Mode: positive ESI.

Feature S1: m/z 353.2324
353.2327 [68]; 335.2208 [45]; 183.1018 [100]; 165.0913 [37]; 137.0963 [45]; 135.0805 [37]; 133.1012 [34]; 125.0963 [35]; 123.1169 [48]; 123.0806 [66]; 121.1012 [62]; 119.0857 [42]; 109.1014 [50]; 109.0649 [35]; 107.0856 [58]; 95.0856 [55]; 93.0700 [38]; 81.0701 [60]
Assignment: C20H33O5+; most likely C20H32O5 as [M+H]+. No structure assigned. (p = 0.82). RT = 3.4 min.
Structure candidates for C20H32O5 [M+H]+, most likely first: Neorustmicin D, CCC1OC(=O)C(C)C(O)C(=O)CC(C)=CC(C)C(O)C(C)=CC1C: 7%; Narbonolide, CCC1OC(=O)C(C)C(=O)C(C)C(O)C(C)CC(C)C(=O)C=CC1C: 7%; not listed: 86%
Peaks: m/z 81.0701 C6H9+; m/z 93.0700 C7H9+; m/z 95.0856 C7H11+; m/z 107.0856 C8H11+; m/z 109.0649 C7H9O+; m/z 109.1014 C8H13+; m/z 119.0857 C9H11+; m/z 123.0806 C8H11O+; m/z 123.1169 C9H15+; m/z 125.0963 C8H13O+; m/z 135.0805 C9H11O+; m/z 137.0963 C9H13O+; m/z 165.0913 C10H13O2+; m/z 183.1018 C10H15O3+; m/z 335.2208 C20H31O4+; m/z 353.2327 precursor

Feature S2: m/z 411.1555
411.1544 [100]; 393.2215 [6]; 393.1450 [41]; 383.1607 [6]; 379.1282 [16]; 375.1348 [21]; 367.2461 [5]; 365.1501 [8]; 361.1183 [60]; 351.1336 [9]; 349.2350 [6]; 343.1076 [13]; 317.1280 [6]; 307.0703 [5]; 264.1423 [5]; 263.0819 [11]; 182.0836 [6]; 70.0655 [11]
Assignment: Ion formula C22H23N2O6+; adduct and structure open. (p = 0.99). RT = 3.4 min.
Peaks: m/z 70.0655 C4H8N+; m/z 263.0819 C16H11N2O2+; m/z 317.1280 C20H17N2O2+; m/z 343.1076 C21H15N2O3+; m/z 351.1336 C20H19N2O4+; m/z 361.1183 C21H17N2O4+; m/z 365.1501 C21H21N2O4+; m/z 375.1348 C22H19N2O4+; m/z 379.1282 C21H19N2O5+; m/z 383.1607 C21H23N2O5+; m/z 393.1450 C22H21N2O5+; m/z 411.1544 precursor

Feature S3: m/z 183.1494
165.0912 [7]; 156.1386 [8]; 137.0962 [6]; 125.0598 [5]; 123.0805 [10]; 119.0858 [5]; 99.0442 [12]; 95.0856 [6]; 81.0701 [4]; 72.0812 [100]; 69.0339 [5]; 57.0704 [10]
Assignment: C10H19N2O+; most likely C10H18N2O as [M+H]+. No structure assigned. (p = 0.95). RT = 3.4 min.
Peaks: m/z 57.0704 C4H9+; m/z 69.0339 C4H5O+; m/z 72.0812 C4H10N+; m/z 81.0701 C6H9+; m/z 95.0856 C7H11+; m/z 119.0858 C9H11+; m/z 123.0805 C8H11O+; m/z 137.0962 C9H13O+; m/z 156.1386 C9H18NO+

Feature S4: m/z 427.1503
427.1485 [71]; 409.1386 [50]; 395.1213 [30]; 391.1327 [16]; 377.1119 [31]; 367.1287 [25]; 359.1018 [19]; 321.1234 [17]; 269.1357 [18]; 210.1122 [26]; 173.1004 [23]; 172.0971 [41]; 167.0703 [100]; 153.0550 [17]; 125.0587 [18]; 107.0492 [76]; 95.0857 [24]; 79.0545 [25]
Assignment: Ion formula C22H23N2O7+; adduct and structure open. Another ion of the same compound would help confirm this. (p = 0.93). RT = 3.5 min.
Peaks: m/z 79.0545 C6H7+; m/z 95.0857 C7H11+; m/z 107.0492 C7H7O+; m/z 153.0550 C8H9O3+; m/z 167.0703 C9H11O3+; m/z 172.0971 C8H14NO3+; m/z 210.1122 C11H16NO3+; m/z 321.1234 C19H17N2O3+; m/z 359.1018 C21H15N2O4+; m/z 367.1287 C20H19N2O5+; m/z 409.1386 C22H21N2O6+; m/z 427.1485 precursor

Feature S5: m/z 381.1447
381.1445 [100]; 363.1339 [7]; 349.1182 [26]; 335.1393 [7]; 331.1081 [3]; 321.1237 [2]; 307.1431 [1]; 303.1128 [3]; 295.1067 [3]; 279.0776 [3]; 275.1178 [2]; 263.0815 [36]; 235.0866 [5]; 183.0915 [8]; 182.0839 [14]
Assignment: C21H21N2O5+; most likely C21H20N2O5 as [M+H]+. No structure assigned. (p = 0.88). RT = 3.4 min.
Structure candidates for C21H20N2O5 [M+H]+, most likely first: COC(=O)C1=COC(C)C(C(=O)O)C1Cc1nccc2c1[nH]c1ccccc12 (in silico): 14%; not listed: 86%
Peaks: m/z 182.0839 C12H10N2+•; m/z 183.0915 C12H11N2+; m/z 235.0866 C15H11N2O+; m/z 263.0815 C16H11N2O2+; m/z 275.1178 C18H15N2O+; m/z 303.1128 C19H15N2O2+; m/z 321.1237 C19H17N2O3+; m/z 331.1081 C20H15N2O3+; m/z 335.1393 C20H19N2O3+; m/z 349.1182 C20H17N2O4+; m/z 363.1339 C21H19N2O4+; m/z 381.1445 precursor

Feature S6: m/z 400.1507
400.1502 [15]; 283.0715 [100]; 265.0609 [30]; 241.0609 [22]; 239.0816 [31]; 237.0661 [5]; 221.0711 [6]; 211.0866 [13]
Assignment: C20H22N3O6+; most likely C20H21N3O6 as [M+H]+. No structure assigned. (p = 0.96). RT = 3.3 min.
Structure candidates for C20H21N3O6 [M+H]+, most likely first: CC(C)C(NC(=O)CC(O)c1nc(C(=O)O)cc2c1[nH]c1ccccc12)C(=O)O (in silico): 12%; Pelagiomicin A, COc1ccc(COC(=O)C(N)C(C)(C)O)c2nc3cccc(C(=O)O)c3nc12: 10%; not listed: 78%
Peaks: m/z 211.0866 C13H11N2O+; m/z 221.0711 C14H9N2O+; m/z 237.0661 C14H9N2O2+; m/z 239.0816 C14H11N2O2+; m/z 241.0609 C13H9N2O3+; m/z 265.0609 C15H9N2O3+; m/z 283.0715 C15H11N2O4+; m/z 400.1502 precursor

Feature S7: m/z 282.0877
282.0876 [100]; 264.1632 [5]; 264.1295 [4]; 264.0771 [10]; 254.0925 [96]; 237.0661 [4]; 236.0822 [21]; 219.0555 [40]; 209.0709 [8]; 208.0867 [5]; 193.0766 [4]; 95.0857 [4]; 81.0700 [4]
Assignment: C15H12N3O3+; most likely C15H11N3O3 as [M+H]+. No structure assigned. (p = 0.82). RT = 3.4 min.
Structure candidates for C15H11N3O3 [M+H]+, most likely first: O=C(O)c1cnc2c(c1)CC1(C2)C(=O)Nc2ncccc21: 7%; O=C(O)c1cc2c(cn1)CC1(C2)C(=O)Nc2ncccc21: 4%; NC(=O)C=Cc1nc(C(=O)O)cc2c1[nH]c1ccccc12 (in silico): 4%; not listed: 85%
Peaks: m/z 193.0766 C13H9N2+; m/z 208.0867 C13H10N3+; m/z 209.0709 C13H9N2O+; m/z 236.0822 C14H10N3O+; m/z 237.0661 C14H9N2O2+; m/z 254.0925 C14H12N3O2+; m/z 264.0771 C15H10N3O2+; m/z 282.0876 precursor

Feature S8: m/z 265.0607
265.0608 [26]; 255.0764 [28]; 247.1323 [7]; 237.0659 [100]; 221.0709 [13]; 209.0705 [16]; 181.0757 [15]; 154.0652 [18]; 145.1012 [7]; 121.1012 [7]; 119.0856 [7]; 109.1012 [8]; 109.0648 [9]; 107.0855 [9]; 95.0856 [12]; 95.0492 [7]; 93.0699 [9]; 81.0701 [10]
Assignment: Ion formula C15H9N2O3+; adduct and structure open. Another ion of the same compound would help confirm this. (p = 0.97). RT = 3.5 min.
Peaks: m/z 181.0757 C12H9N2+; m/z 209.0705 C13H9N2O+; m/z 221.0709 C14H9N2O+; m/z 237.0659 C14H9N2O2+; m/z 265.0608 precursor

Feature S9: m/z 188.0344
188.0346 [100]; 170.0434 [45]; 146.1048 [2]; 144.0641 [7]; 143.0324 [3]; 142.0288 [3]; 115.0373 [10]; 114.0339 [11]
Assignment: No confident match or formula. RT = 3.3 min

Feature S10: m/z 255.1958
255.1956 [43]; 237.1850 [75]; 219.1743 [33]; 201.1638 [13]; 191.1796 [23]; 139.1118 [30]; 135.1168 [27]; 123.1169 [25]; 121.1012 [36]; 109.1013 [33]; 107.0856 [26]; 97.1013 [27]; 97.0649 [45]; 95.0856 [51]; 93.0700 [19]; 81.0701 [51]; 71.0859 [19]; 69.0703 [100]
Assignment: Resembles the [M+H-H2O]+ spectrum of 8-hydroxy-8-(3-octyloxiran-2-yl)octanoic acid (CCCCCCCCC1OC1C(O)CCCCCCC(=O)O, m/z 297.2424); the precursor differs by -C3H6. That gives C15H27O3+. The scaffold is a hypothesis. RT = 3.3 min.
Peaks: m/z 69.0703 C5H9+; m/z 71.0859 C5H11+; m/z 81.0701 C6H9+; m/z 93.0700 C7H9+; m/z 95.0856 C7H11+; m/z 97.0649 C6H9O+; m/z 97.1013 C7H13+; m/z 107.0856 C8H11+; m/z 109.1013 C8H13+; m/z 123.1169 C9H15+; m/z 191.1796 C14H23+; m/z 201.1638 C15H21+; m/z 219.1743 C15H23O+; m/z 237.1850 C15H25O2+; m/z 255.1956 precursor

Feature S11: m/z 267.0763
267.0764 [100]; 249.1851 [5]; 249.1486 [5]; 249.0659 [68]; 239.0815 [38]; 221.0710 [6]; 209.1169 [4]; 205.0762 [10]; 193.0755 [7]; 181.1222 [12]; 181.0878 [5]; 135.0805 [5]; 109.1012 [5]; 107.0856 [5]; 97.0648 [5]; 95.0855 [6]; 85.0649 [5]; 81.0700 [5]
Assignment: C15H11N2O3+; most likely C15H10N2O3 as [M+H]+. No structure assigned. (p = 0.80). RT = 3.4 min.
Peaks: m/z 193.0755 C13H9N2+; m/z 205.0762 C14H9N2+; m/z 221.0710 C14H9N2O+; m/z 239.0815 C14H11N2O2+; m/z 249.0659 C15H9N2O2+; m/z 267.0764 precursor

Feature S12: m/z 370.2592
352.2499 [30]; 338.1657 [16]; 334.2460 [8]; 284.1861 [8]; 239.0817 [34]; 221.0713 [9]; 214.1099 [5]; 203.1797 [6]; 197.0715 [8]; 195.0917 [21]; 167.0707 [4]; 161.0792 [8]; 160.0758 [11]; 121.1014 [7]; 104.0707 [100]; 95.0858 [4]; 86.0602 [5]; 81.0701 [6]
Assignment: Ion formula C20H36NO5+; adduct and structure open. (p = 0.97). RT = 3.4 min.
Peaks: m/z 81.0701 C6H9+; m/z 86.0602 C4H8NO+; m/z 95.0858 C7H11+; m/z 104.0707 C4H10NO2+; m/z 160.0758 C10H10NO+; m/z 167.0707 C9H11O3+; m/z 203.1797 C15H23+; m/z 284.1861 C15H26NO4+

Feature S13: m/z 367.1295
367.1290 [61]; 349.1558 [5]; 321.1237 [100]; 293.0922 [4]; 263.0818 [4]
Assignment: Best ion formula, uncertain: C20H19N2O5+. (p = 0.72). RT = 3.3 min.
Peaks: m/z 263.0818 C16H11N2O2+; m/z 293.0922 C17H13N2O3+; m/z 321.1237 C19H17N2O3+; m/z 367.1290 precursor

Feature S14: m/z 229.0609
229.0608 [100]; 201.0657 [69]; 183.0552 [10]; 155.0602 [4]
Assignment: C12H9N2O3+; most likely C12H8N2O3 as [M+H]+. No structure assigned. (p = 1.00). RT = 3.4 min.
Structure candidates for C12H8N2O3 [M+H]+, most likely first: 1-hydroxy-9H-pyrido[3,4-b]indole-3-carboxylic acid, O=C(O)c1cc2c([nH]c3ccccc32)c(O)n1: 15%; 4-oxo-1,5-dihydropyrido[3,2-b]indole-2-carboxylic acid, O=C(O)c1cc(=O)c2[nH]c3ccccc3c2[nH]1: 3%; not listed: 82%
Peaks: m/z 155.0602 C10H7N2+; m/z 183.0552 C11H7N2O+; m/z 201.0657 C11H9N2O2+; m/z 229.0608 precursor

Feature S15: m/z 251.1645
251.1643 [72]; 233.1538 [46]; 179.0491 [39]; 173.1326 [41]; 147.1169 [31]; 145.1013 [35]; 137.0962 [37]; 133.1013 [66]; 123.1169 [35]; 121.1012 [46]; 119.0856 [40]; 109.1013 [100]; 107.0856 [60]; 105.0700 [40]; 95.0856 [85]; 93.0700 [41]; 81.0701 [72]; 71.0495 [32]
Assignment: Ion formula C15H23O3+; adduct and structure open. (p = 1.00). RT = 3.4 min.
Peaks: m/z 71.0495 C4H7O+; m/z 81.0701 C6H9+; m/z 93.0700 C7H9+; m/z 95.0856 C7H11+; m/z 105.0700 C8H9+; m/z 107.0856 C8H11+; m/z 109.1013 C8H13+; m/z 119.0856 C9H11+; m/z 123.1169 C9H15+; m/z 137.0962 C9H13O+; m/z 173.1326 C13H17+; m/z 233.1538 C15H21O2+; m/z 251.1643 precursor

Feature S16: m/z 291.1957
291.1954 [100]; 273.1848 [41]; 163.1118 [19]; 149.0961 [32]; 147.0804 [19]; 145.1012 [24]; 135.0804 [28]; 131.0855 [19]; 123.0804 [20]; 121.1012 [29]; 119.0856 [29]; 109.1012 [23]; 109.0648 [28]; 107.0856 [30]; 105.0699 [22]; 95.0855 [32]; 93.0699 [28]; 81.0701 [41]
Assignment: Ion formula C18H27O3+; adduct and structure open. (p = 1.00). RT = 3.5 min.
Peaks: m/z 81.0701 C6H9+; m/z 93.0699 C7H9+; m/z 95.0855 C7H11+; m/z 105.0699 C8H9+; m/z 107.0856 C8H11+; m/z 109.0648 C7H9O+; m/z 109.1012 C8H13+; m/z 119.0856 C9H11+; m/z 123.0804 C8H11O+; m/z 131.0855 C10H11+; m/z 135.0804 C9H11O+; m/z 147.0804 C10H11O+; m/z 149.0961 C10H13O+; m/z 163.1118 C11H15O+; m/z 273.1848 C18H25O2+; m/z 291.1954 precursor

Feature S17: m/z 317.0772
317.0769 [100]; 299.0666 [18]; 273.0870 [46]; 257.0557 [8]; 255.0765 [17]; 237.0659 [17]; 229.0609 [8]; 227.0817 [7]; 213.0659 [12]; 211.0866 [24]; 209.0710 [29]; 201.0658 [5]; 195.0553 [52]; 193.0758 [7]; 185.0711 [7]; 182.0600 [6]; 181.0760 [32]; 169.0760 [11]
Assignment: Best ion formula, uncertain: C15H13N2O6+. (p = 0.70). RT = 3.5 min.
Peaks: m/z 169.0760 C11H9N2+; m/z 181.0760 C12H9N2+; m/z 182.0600 C12H8NO+; m/z 185.0711 C11H9N2O+; m/z 193.0758 C13H9N2+; m/z 195.0553 C12H7N2O+; m/z 201.0658 C11H9N2O2+; m/z 209.0710 C13H9N2O+; m/z 211.0866 C13H11N2O+; m/z 213.0659 C12H9N2O2+; m/z 227.0817 C13H11N2O2+; m/z 229.0609 C12H9N2O3+; m/z 237.0659 C14H9N2O2+; m/z 255.0765 C14H11N2O3+; m/z 257.0557 C13H9N2O4+; m/z 273.0870 C14H13N2O4+; m/z 299.0666 C15H11N2O5+; m/z 317.0769 precursor

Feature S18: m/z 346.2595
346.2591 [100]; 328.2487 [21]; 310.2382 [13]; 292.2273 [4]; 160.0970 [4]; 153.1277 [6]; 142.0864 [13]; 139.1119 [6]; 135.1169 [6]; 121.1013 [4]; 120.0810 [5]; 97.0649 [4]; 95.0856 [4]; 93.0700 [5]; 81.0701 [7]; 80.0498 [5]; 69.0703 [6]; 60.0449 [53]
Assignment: C18H36NO5+; most likely C18H35NO5 as [M+H]+. No structure assigned. (p = 0.91). RT = 3.3 min.
Peaks: m/z 60.0449 C2H6NO+; m/z 69.0703 C5H9+; m/z 80.0498 C5H6N+; m/z 81.0701 C6H9+; m/z 93.0700 C7H9+; m/z 95.0856 C7H11+; m/z 97.0649 C6H9O+; m/z 120.0810 C8H10N+; m/z 139.1119 C9H15O+; m/z 142.0864 C7H12NO2+; m/z 153.1277 C10H17O+; m/z 160.0970 C7H14NO3+; m/z 292.2273 C18H30NO2+; m/z 310.2382 C18H32NO3+; m/z 328.2487 C18H34NO4+; m/z 346.2591 precursor

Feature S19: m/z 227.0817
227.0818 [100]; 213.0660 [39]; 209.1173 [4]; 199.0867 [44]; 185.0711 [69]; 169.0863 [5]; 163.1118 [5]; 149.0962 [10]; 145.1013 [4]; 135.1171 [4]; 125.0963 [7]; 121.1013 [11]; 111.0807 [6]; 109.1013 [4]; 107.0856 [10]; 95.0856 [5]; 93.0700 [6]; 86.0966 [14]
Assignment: C13H11N2O2+; most likely C13H10N2O2 as [M+H]+. No structure assigned. (p = 0.95). RT = 3.4 min.
Structure candidates for C13H10N2O2 [M+H]+, most likely first: methyl 9H-pyrido[3,4-b]indole-3-carboxylate, COC(=O)c1cc2c(cn1)[nH]c1ccccc12: 42%; COC(=O)c1nccc2c1[nH]c1ccccc12: 16%; methyl 1H-benzo[f]benzimidazole-2-carboxylate, COC(=O)c1nc2cc3ccccc3cc2[nH]1: 4%; not listed: 38%
Peaks: m/z 185.0711 C11H9N2O+; m/z 199.0867 C12H11N2O+; m/z 213.0660 C12H9N2O2+; m/z 227.0818 precursor

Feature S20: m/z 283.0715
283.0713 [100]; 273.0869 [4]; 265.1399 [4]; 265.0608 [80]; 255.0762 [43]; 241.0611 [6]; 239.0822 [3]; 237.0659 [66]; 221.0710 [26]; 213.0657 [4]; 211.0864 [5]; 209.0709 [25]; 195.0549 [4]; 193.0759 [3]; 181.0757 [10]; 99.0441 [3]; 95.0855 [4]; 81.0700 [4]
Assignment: C15H11N2O4+; most likely C15H10N2O4 as [M+H]+. No structure assigned. (p = 0.89). RT = 3.5 min.
Peaks: m/z 181.0757 C12H9N2+; m/z 193.0759 C13H9N2+; m/z 195.0549 C12H7N2O+; m/z 209.0709 C13H9N2O+; m/z 211.0864 C13H11N2O+; m/z 213.0657 C12H9N2O2+; m/z 221.0710 C14H9N2O+; m/z 237.0659 C14H9N2O2+; m/z 239.0822 C14H11N2O2+; m/z 241.0611 C13H9N2O3+; m/z 255.0762 C14H11N2O3+; m/z 265.0608 C15H9N2O3+; m/z 283.0713 precursor

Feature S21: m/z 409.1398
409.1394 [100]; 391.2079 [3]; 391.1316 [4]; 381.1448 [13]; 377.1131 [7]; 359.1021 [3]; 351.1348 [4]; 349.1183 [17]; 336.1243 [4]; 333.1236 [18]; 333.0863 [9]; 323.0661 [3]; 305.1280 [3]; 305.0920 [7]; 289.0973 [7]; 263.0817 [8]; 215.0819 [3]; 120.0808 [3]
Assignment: Ion formula C22H21N2O6+; adduct and structure open. (p = 0.98). RT = 3.5 min.
Peaks: m/z 120.0808 C8H10N+; m/z 215.0819 C12H11N2O2+; m/z 263.0817 C16H11N2O2+; m/z 289.0973 C18H13N2O2+; m/z 305.0920 C18H13N2O3+; m/z 305.1280 C19H17N2O2+; m/z 323.0661 C17H11N2O5+; m/z 333.0863 C19H13N2O4+; m/z 333.1236 C20H17N2O3+; m/z 336.1243 C20H18NO4+; m/z 349.1183 C20H17N2O4+; m/z 351.1348 C20H19N2O4+; m/z 359.1021 C21H15N2O4+; m/z 377.1131 C21H17N2O5+; m/z 381.1448 C21H21N2O5+; m/z 409.1394 precursor

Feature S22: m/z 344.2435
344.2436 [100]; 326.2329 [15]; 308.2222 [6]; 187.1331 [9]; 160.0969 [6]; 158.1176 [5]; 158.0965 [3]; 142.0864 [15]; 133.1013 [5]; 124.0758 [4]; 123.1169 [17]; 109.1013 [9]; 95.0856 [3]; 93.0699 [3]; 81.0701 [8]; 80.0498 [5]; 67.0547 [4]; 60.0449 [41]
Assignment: C18H34NO5+; most likely C18H33NO5 as [M+H]+. No structure assigned. (p = 0.96). RT = 3.3 min.
Peaks: m/z 60.0449 C2H6NO+; m/z 67.0547 C5H7+; m/z 80.0498 C5H6N+; m/z 81.0701 C6H9+; m/z 93.0699 C7H9+; m/z 95.0856 C7H11+; m/z 109.1013 C8H13+; m/z 123.1169 C9H15+; m/z 124.0758 C7H10NO+; m/z 142.0864 C7H12NO2+; m/z 158.0965 C11H12N+; m/z 158.1176 C8H16NO2+; m/z 160.0969 C7H14NO3+; m/z 187.1331 C10H19O3+; m/z 308.2222 C18H30NO3+; m/z 326.2329 C18H32NO4+; m/z 344.2436 precursor

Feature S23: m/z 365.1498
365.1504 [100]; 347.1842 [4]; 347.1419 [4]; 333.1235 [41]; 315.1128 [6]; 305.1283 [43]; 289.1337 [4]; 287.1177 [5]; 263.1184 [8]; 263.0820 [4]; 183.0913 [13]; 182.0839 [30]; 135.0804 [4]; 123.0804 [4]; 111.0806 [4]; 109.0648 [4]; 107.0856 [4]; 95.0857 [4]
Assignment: C21H21N2O4+; most likely C21H20N2O4 as [M+H]+. No structure assigned. (p = 0.81). RT = 3.4 min.
Peaks: m/z 95.0857 C7H11+; m/z 107.0856 C8H11+; m/z 109.0648 C7H9O+; m/z 111.0806 C7H11O+; m/z 123.0804 C8H11O+; m/z 135.0804 C9H11O+; m/z 182.0839 C12H10N2+•; m/z 183.0913 C12H11N2+; m/z 263.0820 C16H11N2O2+; m/z 263.1184 C17H15N2O+; m/z 287.1177 C19H15N2O+; m/z 289.1337 C19H17N2O+; m/z 305.1283 C19H17N2O2+; m/z 315.1128 C20H15N2O2+; m/z 333.1235 C20H17N2O3+; m/z 365.1504 precursor

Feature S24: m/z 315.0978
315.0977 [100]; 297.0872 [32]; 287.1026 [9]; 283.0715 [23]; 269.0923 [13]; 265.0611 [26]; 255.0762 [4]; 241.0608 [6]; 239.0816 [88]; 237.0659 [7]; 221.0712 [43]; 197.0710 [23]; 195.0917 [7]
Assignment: C16H15N2O5+; most likely C16H14N2O5 as [M+H]+. No structure assigned. Class: Harmala alkaloids. (p = 0.96). RT = 3.3 min.
Structure candidates for C16H14N2O5 [M+H]+, most likely first: COC(=O)CC(O)c1nc(C(=O)O)cc2c1[nH]c1ccccc12 (in silico): 11%; COC(CC(=O)O)c1nc(C(=O)O)cc2c1[nH]c1ccccc12 (in silico): 5%; not listed: 84%
Peaks: m/z 195.0917 C13H11N2+; m/z 197.0710 C12H9N2O+; m/z 221.0712 C14H9N2O+; m/z 237.0659 C14H9N2O2+; m/z 239.0816 C14H11N2O2+; m/z 241.0608 C13H9N2O3+; m/z 255.0762 C14H11N2O3+; m/z 265.0611 C15H9N2O3+; m/z 269.0923 C15H13N2O3+; m/z 283.0715 C15H11N2O4+; m/z 287.1026 C15H15N2O4+; m/z 297.0872 C16H13N2O4+; m/z 315.0977 precursor

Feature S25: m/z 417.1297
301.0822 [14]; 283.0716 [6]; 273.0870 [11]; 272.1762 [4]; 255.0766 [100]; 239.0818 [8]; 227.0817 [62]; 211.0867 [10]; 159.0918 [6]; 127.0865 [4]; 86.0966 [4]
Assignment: C20H21N2O8+; most likely C20H20N2O8 as [M+H]+. No structure assigned. (p = 0.77). RT = 3.3 min.
Peaks: m/z 86.0966 C5H12N+; m/z 127.0865 C6H11N2O+; m/z 159.0918 C10H11N2+; m/z 211.0867 C13H11N2O+; m/z 227.0817 C13H11N2O2+; m/z 239.0818 C14H11N2O2+; m/z 255.0766 C14H11N2O3+; m/z 273.0870 C14H13N2O4+; m/z 283.0716 C15H11N2O4+; m/z 301.0822 C15H13N2O5+

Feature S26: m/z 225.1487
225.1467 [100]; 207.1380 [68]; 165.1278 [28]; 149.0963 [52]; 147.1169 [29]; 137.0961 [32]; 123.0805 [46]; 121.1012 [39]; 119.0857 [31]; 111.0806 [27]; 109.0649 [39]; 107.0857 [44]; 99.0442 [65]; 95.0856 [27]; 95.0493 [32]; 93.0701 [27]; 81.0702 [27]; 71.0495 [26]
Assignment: Unassigned. RT = 3.3 min

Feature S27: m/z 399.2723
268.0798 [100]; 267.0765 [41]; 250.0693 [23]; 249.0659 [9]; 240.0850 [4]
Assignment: Unassigned. RT = 3.5 min

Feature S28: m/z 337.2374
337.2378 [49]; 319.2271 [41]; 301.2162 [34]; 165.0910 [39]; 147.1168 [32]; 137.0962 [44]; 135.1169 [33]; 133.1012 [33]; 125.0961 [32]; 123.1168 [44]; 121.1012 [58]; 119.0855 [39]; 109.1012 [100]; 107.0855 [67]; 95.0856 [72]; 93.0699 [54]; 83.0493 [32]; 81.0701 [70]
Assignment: Ion formula C20H33O4+; adduct and structure open. (p = 1.00). RT = 3.5 min.
Peaks: m/z 81.0701 C6H9+; m/z 83.0493 C5H7O+; m/z 93.0699 C7H9+; m/z 95.0856 C7H11+; m/z 107.0855 C8H11+; m/z 109.1012 C8H13+; m/z 119.0855 C9H11+; m/z 123.1168 C9H15+; m/z 125.0961 C8H13O+; m/z 137.0962 C9H13O+; m/z 165.0910 C10H13O2+; m/z 301.2162 C20H29O2+; m/z 319.2271 C20H31O3+; m/z 337.2378 precursor

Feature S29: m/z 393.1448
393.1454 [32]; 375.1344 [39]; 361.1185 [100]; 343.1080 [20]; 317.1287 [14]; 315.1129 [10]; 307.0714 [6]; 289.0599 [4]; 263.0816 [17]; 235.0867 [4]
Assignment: Ion formula C22H21N2O5+; adduct and structure open. (p = 1.00). RT = 3.3 min.
Peaks: m/z 235.0867 C15H11N2O+; m/z 263.0816 C16H11N2O2+; m/z 307.0714 C17H11N2O4+; m/z 315.1129 C20H15N2O2+; m/z 317.1287 C20H17N2O2+; m/z 343.1080 C21H15N2O3+; m/z 361.1185 C21H17N2O4+; m/z 375.1344 C22H19N2O4+; m/z 393.1454 precursor

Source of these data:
Source given for the study: environmental samples
Mass spectrometer: Q Exactive
Preparation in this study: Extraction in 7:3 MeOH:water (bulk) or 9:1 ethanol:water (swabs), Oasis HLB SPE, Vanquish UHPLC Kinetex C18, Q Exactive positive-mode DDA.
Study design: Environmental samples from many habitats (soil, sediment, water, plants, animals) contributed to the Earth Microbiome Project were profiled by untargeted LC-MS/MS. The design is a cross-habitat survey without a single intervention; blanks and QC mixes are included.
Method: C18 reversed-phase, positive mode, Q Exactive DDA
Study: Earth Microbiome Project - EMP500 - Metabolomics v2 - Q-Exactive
